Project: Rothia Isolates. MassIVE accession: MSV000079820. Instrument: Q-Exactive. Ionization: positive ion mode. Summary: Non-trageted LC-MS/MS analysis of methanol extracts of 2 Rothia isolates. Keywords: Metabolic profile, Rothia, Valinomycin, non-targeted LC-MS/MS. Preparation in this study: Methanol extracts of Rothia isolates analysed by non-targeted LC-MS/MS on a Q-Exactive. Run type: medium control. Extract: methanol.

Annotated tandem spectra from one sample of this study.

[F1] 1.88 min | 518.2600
**vs (70-100%)** 518.257 [C23H37N5NaO7+ precursor]
**s (30-70%)** 306.106	419.190 [C18H28N4NaO6+]
**m (10-30%)** 86.097 [C5H12N+]	373.184 [C17H26N4NaO4+]	420.192
**w (0-10%)** 84.045 [C4H6NO+]	84.081 [C5H10N+]	86.061 [C4H8NO+]	110.072 [C5H8N3+]	116.071 [C5H10NO2+]	120.081 [C8H10N+]	129.102 [C6H13N2O+]	159.091 [C10H11N2+]	209.053 [C7H10N2NaO4+]	229.154 [C11H21N2O3+]	307.108	374.187	401.179 [C18H26N4NaO5+]
Interpretation: Ion C23H37N5NaO7+, likely [M+Na]+ of C23H37N5O7; structure open. Confidence 0.96.

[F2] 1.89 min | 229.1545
**vs (70-100%)** 229.155 [C11H21N2O3+ precursor]
**m (10-30%)** 86.097 [C5H12N+]	181.097 [C9H13N2O2+]	183.149 [C10H19N2O+]
**w (0-10%)** 88.041	91.055 [C7H7+]	99.044 [C5H7O2+]	107.051	110.072	116.071 [C5H10NO2+]	120.081 [C8H10N+]	132.102 [C6H14NO2+]	133.061 [C4H9N2O3+]	141.102 [C7H13N2O+]	144.081 [C10H10N+]	156.102 [C8H14NO2+]	183.113 [C9H15N2O2+]	184.097 [C9H14NO3+]	184.155	201.123 [C9H17N2O3+]	203.118	213.090
Interpretation: Ion formula C11H21N2O3+; adduct and structure open. Class: Carboxylic acids and derivatives. Confidence 0.98.

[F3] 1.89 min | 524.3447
**vs (70-100%)** 169.133 [C9H17N2O+]	197.128 [C10H17N2O2+]
**s (30-70%)** 116.071 [C5H10NO2+]	312.191 [C15H26N3O4+]
**m (10-30%)** 86.097 [C5H12N+]	170.137	185.165 [C10H21N2O+]	198.132	213.159 [C11H21N2O2+]	310.212 [C16H28N3O3+]
**w (0-10%)** 211.144 [C11H19N2O2+]	215.139 [C10H19N2O3+]	229.154 [C11H21N2O3+]	313.195	381.286 [C20H37N4O3+]	409.280 [C21H37N4O4+]
Interpretation: Ion C26H46N5O6+, likely [M+H]+ of C26H45N5O6; structure open. Class: Polypeptides. Confidence 1.00.
Possible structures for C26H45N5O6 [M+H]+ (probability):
- CC(C)CC(NC(=O)C(N)C(C)C)C(=O)N1CCCC1C(=O)NC(C(=O)N1CCCC1C(=O)O)C(C)C (0.45)
- CCC(C)C(NC(=O)C(N)C(C)C)C(=O)N1CCCC1C(=O)NC(C(=O)N1CCCC1C(=O)O)C(C)C (in silico) (0.05)
- none of these (0.50)

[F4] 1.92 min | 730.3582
**vs (70-100%)** 244.165 [C11H22N3O3+]	730.358 [C35H52N7O8S+ precursor]
**s (30-70%)** 84.081 [C5H10N+]	129.102 [C6H13N2O+]	147.113 [C6H15N2O2+]	217.133 [C13H17N2O+]	226.155 [C11H20N3O2+]
**m (10-30%)** 130.086 [C6H12NO2+]	167.081 [C8H11N2O2+]	245.168	340.132 [C15H22N3O4S+]
**w (0-10%)** 101.108 [C5H13N2+]	120.081 [C8H10N+]	209.128 [C11H17N2O2+]	218.137	227.158	245.129 [C14H17N2O2+]	257.095	488.286
Interpretation: Ion C35H52N7O8S+, likely [M+H]+ of C35H51N7O8S; structure open. Class: Carboxylic acids and derivatives. Confidence 0.97.

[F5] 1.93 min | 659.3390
**vs (70-100%)** 227.102 [C10H15N2O4+]	344.181 [C15H26N3O6+]
**s (30-70%)** 120.081 [C8H10N+]	141.102 [C7H13N2O+]	169.097 [C8H13N2O2+]	199.107 [C9H15N2O3+]	659.339 [C32H47N6O9+ precursor]
**m (10-30%)** 217.133 [C13H17N2O+]	229.118 [C10H17N2O4+]	244.129 [C10H18N3O4+]	316.165 [C17H22N3O3+]	341.181	345.184	491.249 [C24H35N4O7+]
**w (0-10%)** 86.097 [C5H12N+]	110.071 [C5H8N3+]	147.076 [C5H11N2O3+]	183.113 [C9H15N2O2+]	228.106	245.112	245.130	247.129 [C10H19N2O5+]
Interpretation: Ion C32H47N6O9+, likely [M+H]+ of C32H46N6O9; structure open. Class: Carboxylic acids and derivatives. Confidence 0.97.
Possible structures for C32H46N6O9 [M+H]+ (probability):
- CC(N)C(=O)N1CCCC1C(=O)NC(Cc1ccccc1)C(=O)N1CCCC1C(=O)NC(CCC(=O)O)C(=O)NC(C(=O)O)C(C)C (in silico) (0.23)
- none of these (0.77)
